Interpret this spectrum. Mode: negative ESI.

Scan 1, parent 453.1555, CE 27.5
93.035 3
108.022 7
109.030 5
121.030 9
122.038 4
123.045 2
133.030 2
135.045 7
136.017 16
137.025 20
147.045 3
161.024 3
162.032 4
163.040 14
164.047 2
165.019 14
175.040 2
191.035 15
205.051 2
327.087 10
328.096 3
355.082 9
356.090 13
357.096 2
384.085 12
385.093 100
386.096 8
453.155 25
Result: C25H25O8-; most likely C25H26O8 as [M-H]-. No structure assigned. Estimated probability 1.00.
Annotated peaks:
  453.155 = precursor
  385.093 = C20H17O8-
  355.082 = C19H15O7-
  191.035 = C10H7O4-
  165.019 = C8H5O4-
  163.040 = C9H7O3-
  137.025 = C7H5O3-
  136.017 = C7H4O3-•
  135.045 = C8H7O2-
  121.030 = C7H5O2-
  109.030 = C6H5O2-
Ranked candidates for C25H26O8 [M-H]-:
  CC(C)=CCOc1cc(C2OCC3C(c4cc(O)c5c(c4)OCO5)OCC23)cc2c1OCO2 (in silico) (0.13)
  not listed (0.87)

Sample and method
Species named by the depositors: Zanthoxylum armatum
MS platform: Q Exactive
Title: Reference metabolome of Zanthoxylum armatum, several tissues, redundant spectra removed
